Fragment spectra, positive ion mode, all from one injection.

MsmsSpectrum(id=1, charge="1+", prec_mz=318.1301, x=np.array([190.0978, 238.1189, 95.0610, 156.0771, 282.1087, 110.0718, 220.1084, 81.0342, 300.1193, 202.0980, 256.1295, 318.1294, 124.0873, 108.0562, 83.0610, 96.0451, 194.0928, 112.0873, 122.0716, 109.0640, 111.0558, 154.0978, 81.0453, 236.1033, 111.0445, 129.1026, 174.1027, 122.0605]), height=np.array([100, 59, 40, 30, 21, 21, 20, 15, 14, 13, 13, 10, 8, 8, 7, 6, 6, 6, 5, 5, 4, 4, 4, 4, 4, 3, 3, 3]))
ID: Ion C12H20N3O7+, likely [M+H]+ of C12H19N3O7; structure open. Class: Carboxylic acids and derivatives. Retention time: 0.6 min.
Candidates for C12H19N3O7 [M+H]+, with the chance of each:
  <small>D</small>-Fructose-<small>L</small>-histidine, O=C(O)C(Cc1cnc[nH]1)NCC(=O)C(O)C(O)C(O)CO, p=0.20
  N-(1-Deoxy-1-fructosyl)histidine, O=C(O)C(Cc1c[nH]cn1)NCC1(O)OC(CO)C(O)C1O, p=0.12
  O=C(O)C(Cc1cnc[nH]1)NCC1(O)OCC(O)C(O)C1O, p=0.05
  other, p=0.63
Peak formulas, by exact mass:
  81.0342 C5H5O+
  81.0453 C4H5N2+
  83.0610 C4H7N2+
  95.0610 C5H7N2+
  96.0451 C5H6NO+
  108.0562 C5H6N3+
  110.0718 C5H8N3+
  111.0558 C5H7N2O+
  112.0873 C5H10N3+
  122.0716 C6H8N3+
  124.0873 C6H10N3+
  154.0978 C7H12N3O+
  156.0771 C6H10N3O2+
  190.0978 C10H12N3O+
  194.0928 C9H12N3O2+
  202.0980 C11H12N3O+
  220.1084 C11H14N3O2+ (loss of CH6O5)
  238.1189 C11H16N3O3+ (loss of CH4O4)
  318.1294 C12H20N3O7+ (precursor)

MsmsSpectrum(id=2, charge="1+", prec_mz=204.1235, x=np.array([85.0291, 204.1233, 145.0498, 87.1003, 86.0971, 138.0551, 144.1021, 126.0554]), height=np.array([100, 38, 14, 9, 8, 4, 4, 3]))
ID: Acetylcarnitine, CC(=O)OC(CC(=O)O)C[N+](C)(C)C; C9H18NO4, [M]+. No standard was run. Retention time: 0.6 min.
Candidates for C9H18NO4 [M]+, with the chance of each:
  Acetylcarnitine, CC(=O)OC(CC(=O)O)C[N+](C)(C)C, p=0.96
  other, p=0.04
Peak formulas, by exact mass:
  85.0291 C4H5O2+ acylcarnitine marker
  86.0971 C5H12N+
  145.0498 C6H9O4+ (loss of C3H9N)
  204.1233 C9H18NO4+ (precursor)

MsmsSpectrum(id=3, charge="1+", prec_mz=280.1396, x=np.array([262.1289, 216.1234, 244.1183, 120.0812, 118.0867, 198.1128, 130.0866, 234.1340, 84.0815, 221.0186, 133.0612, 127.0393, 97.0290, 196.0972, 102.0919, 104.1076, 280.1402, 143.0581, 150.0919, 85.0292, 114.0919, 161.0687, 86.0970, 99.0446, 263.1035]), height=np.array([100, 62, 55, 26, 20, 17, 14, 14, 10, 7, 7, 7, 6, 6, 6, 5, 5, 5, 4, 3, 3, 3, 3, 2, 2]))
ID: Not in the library, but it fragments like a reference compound (CC(C)CC(NC(C=O)C(O)C(O)C(O)CO)C(=O)O) offset by -14.0157 = -CH2. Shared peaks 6, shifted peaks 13. Formula C11H21NO7, [M+H]+. The scaffold is a hypothesis. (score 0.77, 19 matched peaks). Retention time: 0.7 min.
Peak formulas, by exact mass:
  85.0292 C4H5O2+
  86.0970 C5H12N+
  97.0290 C5H5O2+
  99.0446 C5H7O2+
  114.0919 C6H12NO+
  118.0867 C5H12NO2+
  127.0393 C6H7O3+
  150.0919 C9H12NO+
  196.0972 C10H14NO3+ (loss of CH8O4)
  198.1128 C10H16NO3+ (loss of CH6O4)
  216.1234 C10H18NO4+ (loss of CH2O2 + H2O)
  234.1340 C10H20NO5+ (loss of CH2O2)
  244.1183 C11H18NO5+ (loss of 2 H2O)
  262.1289 C11H20NO6+ (loss of H2O)
  280.1402 C11H22NO7+ (precursor)

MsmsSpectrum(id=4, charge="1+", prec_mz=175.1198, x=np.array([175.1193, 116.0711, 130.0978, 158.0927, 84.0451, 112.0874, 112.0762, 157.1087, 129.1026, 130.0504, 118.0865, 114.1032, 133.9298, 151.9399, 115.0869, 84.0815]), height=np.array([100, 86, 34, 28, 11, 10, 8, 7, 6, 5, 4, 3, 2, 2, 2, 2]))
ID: The ion is C6H15N4O2+. Retention time: 0.7 min.
Peak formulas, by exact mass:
  84.0451 C4H6NO+ (loss of C2H9N3O)
  112.0874 C5H10N3+ (loss of CH5NO2)
  116.0711 C5H10NO2+ (loss of CH5N3)
  118.0865 C5H12NO2+ (loss of CH3N3)
  130.0978 C5H12N3O+ (loss of CH3NO)
  157.1087 C6H13N4O+ (loss of H2O)
  158.0927 C6H12N3O2+ (loss of NH3)
  175.1193 C6H15N4O2+ (precursor)

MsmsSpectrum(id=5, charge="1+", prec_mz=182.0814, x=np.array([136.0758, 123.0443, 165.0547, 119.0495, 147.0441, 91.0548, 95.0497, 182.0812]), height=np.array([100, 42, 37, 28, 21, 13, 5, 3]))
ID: Tyrosine, C9H11NO3, [M+H]+, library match (level 2). SMILES NC(Cc1ccc(O)cc1)C(=O)O Regioisomers cannot be ruled out by MS2. (Organic acids and derivatives > Carboxylic acids and derivatives). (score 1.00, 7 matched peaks). Retention time: 0.8 min.
Peak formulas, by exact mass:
  91.0548 C7H7+ (loss of C2H5NO3)
  95.0497 C6H7O+ (loss of C3H5NO2)
  119.0495 C8H7O+ (loss of CH5NO2)
  123.0443 C7H7O2+ (loss of C2H5NO)
  136.0758 C8H10NO+ (loss of CH2O2)
  147.0441 C9H7O2+ (loss of H2O + NH3)
  165.0547 C9H9O3+ (loss of NH3)
  182.0812 C9H12NO3+ (precursor)

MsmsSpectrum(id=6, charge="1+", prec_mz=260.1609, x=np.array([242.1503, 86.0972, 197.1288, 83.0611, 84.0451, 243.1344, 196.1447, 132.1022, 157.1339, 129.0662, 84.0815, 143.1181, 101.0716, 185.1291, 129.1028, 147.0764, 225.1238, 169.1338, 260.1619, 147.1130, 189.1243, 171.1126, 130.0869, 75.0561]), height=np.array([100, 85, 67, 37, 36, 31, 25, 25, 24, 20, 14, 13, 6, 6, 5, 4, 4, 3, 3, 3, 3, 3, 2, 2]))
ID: Ion C11H22N3O4+, likely [M+H]+ of C11H21N3O4; structure open. Class: Carboxylic acids and derivatives. Retention time: 0.9 min.
Candidates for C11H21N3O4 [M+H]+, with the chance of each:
  Gln-Ile, CCC(C)C(NC(=O)C(N)CCC(N)=O)C(=O)O, p=0.10
  Gln-Leu, CC(C)CC(NC(=O)C(N)CCC(N)=O)C(=O)O, p=0.06
  other, p=0.84
Peak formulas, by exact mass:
  83.0611 C4H7N2+
  84.0451 C4H6NO+
  84.0815 C5H10N+
  86.0972 C5H12N+
  101.0716 C4H9N2O+
  129.0662 C5H9N2O2+
  129.1028 C6H13N2O+
  132.1022 C6H14NO2+
  143.1181 C7H15N2O+
  157.1339 C8H17N2O+
  185.1291 C9H17N2O2+ (loss of C2H5NO2)
  196.1447 C10H18N3O+ (loss of CH2O2 + H2O)
  197.1288 C10H17N2O2+ (loss of CH5NO2)
  242.1503 C11H20N3O3+ (loss of H2O)
  243.1344 C11H19N2O4+ (loss of NH3)
  260.1619 C11H22N3O4+ (precursor)

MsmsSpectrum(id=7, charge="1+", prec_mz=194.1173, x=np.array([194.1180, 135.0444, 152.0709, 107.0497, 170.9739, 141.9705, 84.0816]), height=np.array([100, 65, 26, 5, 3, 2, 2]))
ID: The ion is C11H16NO2+. Retention time: 1.0 min.
Candidates, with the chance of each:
  isoproterenol, CC(C)NCC(O)c1ccc(O)c(O)c1 as [M+H-H2O]+, p=0.14
  2-phenyl-2-(propan-2-ylamino)acetic acid, CC(C)NC(C(=O)O)c1ccccc1 as [M+H]+, p=0.06
  (4-carboxyphenyl)methyl-trimethylazanium, C[N+](C)(C)Cc1ccc(C(=O)O)cc1 as [M]+, p=0.05
  2-phenyl-2-(propylamino)acetic acid, CCCNC(C(=O)O)c1ccccc1 as [M+H]+, p=0.04
  other, p=0.71
Peak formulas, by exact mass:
  107.0497 C7H7O+ (loss of C4H9NO)
  135.0444 C8H7O2+ (loss of C3H9N)
  152.0709 C8H10NO2+ (loss of C3H6)
  194.1180 C11H16NO2+ (precursor)

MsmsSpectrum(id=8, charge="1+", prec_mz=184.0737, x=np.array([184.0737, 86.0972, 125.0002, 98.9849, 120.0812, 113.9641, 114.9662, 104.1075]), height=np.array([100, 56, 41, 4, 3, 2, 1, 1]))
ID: Phosphocholine, C[N+](C)(C)CCOP(=O)([O-])O; C5H15NO4P, [M]+. No standard was run. Retention time: 1.1 min.
Candidates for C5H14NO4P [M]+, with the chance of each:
  Phosphocholine, C[N+](C)(C)CCOP(=O)([O-])O, p=0.95
  other, p=0.05
Peak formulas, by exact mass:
  86.0972 C5H12N+ (loss of H3PO4)
  98.9849 H4O4P+ (loss of C5H11N)
  125.0002 C2H6O4P+ (loss of C3H9N)
  184.0737 C5H15NO4P+ (precursor)

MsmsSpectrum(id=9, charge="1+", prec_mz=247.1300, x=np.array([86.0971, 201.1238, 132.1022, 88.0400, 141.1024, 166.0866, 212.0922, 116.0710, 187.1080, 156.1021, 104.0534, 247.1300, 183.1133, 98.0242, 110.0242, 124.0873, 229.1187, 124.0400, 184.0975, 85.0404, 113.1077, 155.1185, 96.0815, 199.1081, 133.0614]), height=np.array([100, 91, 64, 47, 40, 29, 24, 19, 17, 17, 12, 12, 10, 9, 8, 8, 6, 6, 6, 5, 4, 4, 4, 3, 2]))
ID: [M+H]+ of C10H18N2O5. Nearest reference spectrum aspartylleucine, CC(C)CC(NC(=O)C(N)CC(=O)O)C(=O)O; the fit is partial, so an isomer is as likely. Compound class: Organic acids and derivatives > Carboxylic acids and derivatives. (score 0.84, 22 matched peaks). Retention time: 1.1 min.
Peak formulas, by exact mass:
  85.0404 C3H5N2O+
  86.0971 C5H12N+
  88.0400 C3H6NO2+
  98.0242 C4H4NO2+
  110.0242 C5H4NO2+
  113.1077 C6H13N2+
  116.0710 C5H10NO2+
  124.0400 C6H6NO2+
  132.1022 C6H14NO2+
  141.1024 C7H13N2O+
  155.1185 C8H15N2O+ (loss of C2H4O4)
  156.1021 C8H14NO2+ (loss of C2H5NO3)
  166.0866 C9H12NO2+ (loss of CH7NO3)
  183.1133 C9H15N2O2+ (loss of CH2O2 + H2O)
  184.0975 C9H14NO3+ (loss of CH5NO2)
  187.1080 C8H15N2O3+ (loss of C2H4O2)
  201.1238 C9H17N2O3+ (loss of CH2O2)
  212.0922 C10H14NO4+ (loss of H2O + NH3)
  229.1187 C10H17N2O4+ (loss of H2O)
  247.1300 C10H19N2O5+ (precursor)

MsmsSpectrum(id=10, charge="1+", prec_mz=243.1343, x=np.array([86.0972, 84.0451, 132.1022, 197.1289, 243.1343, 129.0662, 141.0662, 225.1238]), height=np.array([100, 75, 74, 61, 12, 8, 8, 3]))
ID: The ion is C11H19N2O4+. Class: Carboxylic acids and derivatives. Retention time: 1.1 min.
Peak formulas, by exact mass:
  84.0451 C4H6NO+
  86.0972 C5H12N+
  129.0662 C5H9N2O2+
  132.1022 C6H14NO2+
  141.0662 C6H9N2O2+
  197.1289 C10H17N2O2+ (loss of CH2O2)
  243.1343 C11H19N2O4+ (precursor)

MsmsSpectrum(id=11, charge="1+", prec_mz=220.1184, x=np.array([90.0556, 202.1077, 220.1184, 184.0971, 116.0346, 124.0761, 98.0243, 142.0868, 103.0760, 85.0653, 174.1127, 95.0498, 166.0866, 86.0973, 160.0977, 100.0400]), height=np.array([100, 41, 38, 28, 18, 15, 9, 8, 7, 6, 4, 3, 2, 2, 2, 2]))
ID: Neutral formula C9H17NO5 ([M+H]+); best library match pantothenic acid, SMILES CC(C)(CO)C(O)C(=O)NCCC(=O)O. Isomers are not excluded. (Organic oxygen compounds / Organooxygen compounds). Retention time: 1.4 min.
Peak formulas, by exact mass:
  85.0653 C5H9O+
  86.0973 C5H12N+
  90.0556 C3H8NO2+
  95.0498 C6H7O+
  98.0243 C4H4NO2+
  100.0400 C4H6NO2+
  103.0760 C5H11O2+
  116.0346 C4H6NO3+
  124.0761 C7H10NO+ (loss of C2H8O4)
  142.0868 C7H12NO2+ (loss of C2H6O3)
  160.0977 C7H14NO3+ (loss of C2H4O2)
  166.0866 C9H12NO2+ (loss of 3 H2O)
  174.1127 C8H16NO3+ (loss of CH2O2)
  184.0971 C9H14NO3+ (loss of 2 H2O)
  202.1077 C9H16NO4+ (loss of H2O)
  220.1184 C9H18NO5+ (precursor)

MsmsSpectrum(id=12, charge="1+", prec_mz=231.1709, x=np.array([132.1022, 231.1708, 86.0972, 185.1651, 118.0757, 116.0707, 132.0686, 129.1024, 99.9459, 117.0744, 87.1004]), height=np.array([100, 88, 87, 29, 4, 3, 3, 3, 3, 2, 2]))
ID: The ion is C11H23N2O3+. Class: Carboxylic acids and derivatives. Retention time: 1.7 min.
Peak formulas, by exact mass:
  86.0972 C5H12N+
  132.1022 C6H14NO2+ (loss of C5H9NO)
  185.1651 C10H21N2O+ (loss of CH2O2)
  231.1708 C11H23N2O3+ (precursor)

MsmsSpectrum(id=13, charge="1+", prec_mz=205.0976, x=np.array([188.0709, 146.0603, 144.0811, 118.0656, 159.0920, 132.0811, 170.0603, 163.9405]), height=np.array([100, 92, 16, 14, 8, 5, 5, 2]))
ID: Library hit: Tryptophan; C11H12N2O2; [M+H]+; NC(Cc1c[nH]c2ccccc12)C(=O)O. The spectrum does not separate it from O=C(O)CNCc1c[nH]c2ccccc12. (Organoheterocyclic compounds > Indoles and derivatives). Retention time: 2.1 min.
Peak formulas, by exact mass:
  118.0656 C8H8N+ (loss of C3H5NO2)
  132.0811 C9H10N+ (loss of C2H3NO2)
  144.0811 C10H10N+ (loss of CH3NO2)
  146.0603 C9H8NO+ (loss of C2H5NO)
  159.0920 C10H11N2+ (loss of CH2O2)
  170.0603 C11H8NO+ (loss of H2O + NH3)
  188.0709 C11H10NO2+ (loss of NH3)

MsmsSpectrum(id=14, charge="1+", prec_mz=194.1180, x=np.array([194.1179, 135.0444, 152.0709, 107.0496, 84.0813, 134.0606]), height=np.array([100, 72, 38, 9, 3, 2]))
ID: The ion is C11H16NO2+. Retention time: 2.5 min.
Candidates, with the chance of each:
  isoproterenol, CC(C)NCC(O)c1ccc(O)c(O)c1 as [M+H-H2O]+, p=0.14
  2-phenyl-2-(propan-2-ylamino)acetic acid, CC(C)NC(C(=O)O)c1ccccc1 as [M+H]+, p=0.06
  (4-carboxyphenyl)methyl-trimethylazanium, C[N+](C)(C)Cc1ccc(C(=O)O)cc1 as [M]+, p=0.05
  2-phenyl-2-(propylamino)acetic acid, CCCNC(C(=O)O)c1ccccc1 as [M+H]+, p=0.04
  other, p=0.71
Peak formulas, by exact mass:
  107.0496 C7H7O+ (loss of C4H9NO)
  135.0444 C8H7O2+ (loss of C3H9N)
  152.0709 C8H10NO2+ (loss of C3H6)
  194.1179 C11H16NO2+ (precursor)

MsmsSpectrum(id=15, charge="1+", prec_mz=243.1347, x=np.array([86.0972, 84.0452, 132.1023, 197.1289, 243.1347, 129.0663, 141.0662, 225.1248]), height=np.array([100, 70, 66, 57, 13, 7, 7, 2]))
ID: Ion C11H19N2O4+, likely [M+H]+ of C11H18N2O4; structure open. Class: Carboxylic acids and derivatives. Retention time: 3.0 min.
Candidates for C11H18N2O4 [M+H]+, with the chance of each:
  3-(5-butan-2-yl-3,6-dioxopiperazin-2-yl)propanoic acid, CCC(C)C1NC(=O)C(CCC(=O)O)NC1=O, p=0.04
  PyroglutamylIsoleucine, CCC(C)C(NC(=O)C1CCC(=O)N1)C(=O)O, p=0.04
  Pyroglutamylleucine, CC(C)CC(NC(=O)C1CCC(=O)N1)C(=O)O, p=0.04
  other, p=0.88
Peak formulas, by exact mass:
  84.0452 C4H6NO+
  86.0972 C5H12N+
  129.0663 C5H9N2O2+
  132.1023 C6H14NO2+
  141.0662 C6H9N2O2+
  197.1289 C10H17N2O2+ (loss of CH2O2)
  243.1347 C11H19N2O4+ (precursor)

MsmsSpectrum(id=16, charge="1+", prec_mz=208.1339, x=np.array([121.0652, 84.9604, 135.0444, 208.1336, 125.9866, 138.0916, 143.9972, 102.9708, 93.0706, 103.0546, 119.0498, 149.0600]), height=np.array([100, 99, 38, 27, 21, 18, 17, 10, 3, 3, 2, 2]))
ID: The ion is C12H18NO2+. Class: Phenols. Retention time: 3.6 min.
Peak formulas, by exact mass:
  121.0652 C8H9O+ (loss of C4H9NO)
  135.0444 C8H7O2+ (loss of C4H11N)
  138.0916 C8H12NO+ (loss of C4H6O)
  208.1336 C12H18NO2+ (precursor)

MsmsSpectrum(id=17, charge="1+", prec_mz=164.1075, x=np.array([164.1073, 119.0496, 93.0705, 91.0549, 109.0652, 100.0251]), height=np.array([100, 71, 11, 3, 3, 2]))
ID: The ion is C10H14NO+. Class: Benzene and substituted derivatives. Retention time: 4.0 min.
Peak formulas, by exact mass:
  91.0549 C7H7+ (loss of C3H7NO)
  93.0705 C7H9+ (loss of C3H5NO)
  119.0496 C8H7O+ (loss of C2H7N)
  164.1073 C10H14NO+ (precursor)

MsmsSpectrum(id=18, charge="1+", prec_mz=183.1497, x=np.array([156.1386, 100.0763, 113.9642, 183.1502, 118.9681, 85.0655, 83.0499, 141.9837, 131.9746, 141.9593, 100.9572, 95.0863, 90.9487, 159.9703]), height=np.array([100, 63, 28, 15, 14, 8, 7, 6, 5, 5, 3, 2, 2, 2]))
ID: Ion C10H19N2O+, likely [M+H]+ of C10H18N2O; structure open. Retention time: 4.0 min.
Peak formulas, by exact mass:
  83.0499 C5H7O+
  85.0655 C5H9O+ (loss of C5H10N2)
  100.0763 C5H10NO+ (loss of C5H9N)
  156.1386 C9H18NO+ (loss of HCN)
  183.1502 C10H19N2O+ (precursor)

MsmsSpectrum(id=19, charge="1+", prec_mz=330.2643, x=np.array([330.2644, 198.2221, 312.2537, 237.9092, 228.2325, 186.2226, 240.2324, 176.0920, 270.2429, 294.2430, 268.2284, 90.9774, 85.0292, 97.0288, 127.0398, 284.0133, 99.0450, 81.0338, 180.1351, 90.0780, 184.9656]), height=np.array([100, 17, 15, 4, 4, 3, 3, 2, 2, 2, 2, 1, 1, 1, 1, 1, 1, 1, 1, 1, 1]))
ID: The ion is C18H36NO4+. Class: Organooxygen compounds. Retention time: 4.0 min.
Candidates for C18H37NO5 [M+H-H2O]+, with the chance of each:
  2-(dodecylamino)-3,4,5,6-tetrahydroxyhexanal, CCCCCCCCCCCCNC(C=O)C(O)C(O)C(O)CO, p=0.11
  CCCCCCCCCCCCNCC(O)C(O)C(O)C(O)C=O (in silico), p=0.03
  other, p=0.86
Peak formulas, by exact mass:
  81.0338 C5H5O+
  85.0292 C4H5O2+
  97.0288 C5H5O2+
  99.0450 C5H7O2+
  127.0398 C6H7O3+
  176.0920 C7H14NO4+
  186.2226 C12H28N+
  198.2221 C13H28N+
  228.2325 C14H30NO+
  268.2284 C16H30NO2+ (loss of C2H6O2)
  330.2644 C18H36NO4+ (precursor)

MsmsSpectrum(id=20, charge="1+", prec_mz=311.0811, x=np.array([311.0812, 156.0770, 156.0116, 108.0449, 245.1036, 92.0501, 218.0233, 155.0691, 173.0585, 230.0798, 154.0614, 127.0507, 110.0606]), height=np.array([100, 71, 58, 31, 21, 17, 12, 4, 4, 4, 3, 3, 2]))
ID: [M+H]+ of Sulfadimethoxine (C12H14N4O4S); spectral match. COc1cc(NS(=O)(=O)c2ccc(N)cc2)nc(OC)n1 No standard was run, so an isomer is possible. (Benzene and substituted derivatives). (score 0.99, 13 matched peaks). Retention time: 4.0 min.
Peak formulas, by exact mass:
  92.0501 C6H6N+
  108.0449 C6H6NO+
  110.0606 C6H8NO+
  127.0507 C5H7N2O2+
  154.0614 C6H8N3O2+
  156.0116 C6H6NO2S+
  156.0770 C6H10N3O2+
  218.0233 C6H8N3O4S+ (loss of C6H7N)
  245.1036 C12H13N4O2+ (loss of H2O2S)
  311.0812 C12H15N4O4S+ (precursor)

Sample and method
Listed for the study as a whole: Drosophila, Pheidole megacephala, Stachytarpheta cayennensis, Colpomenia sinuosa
Mass spectrometer: Q Exactive
Extract: methanol-water (4:1)
Method: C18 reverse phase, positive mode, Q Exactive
Latitude and longitude as deposited: 21.64 N, 158.05 W
Material: insect
Study: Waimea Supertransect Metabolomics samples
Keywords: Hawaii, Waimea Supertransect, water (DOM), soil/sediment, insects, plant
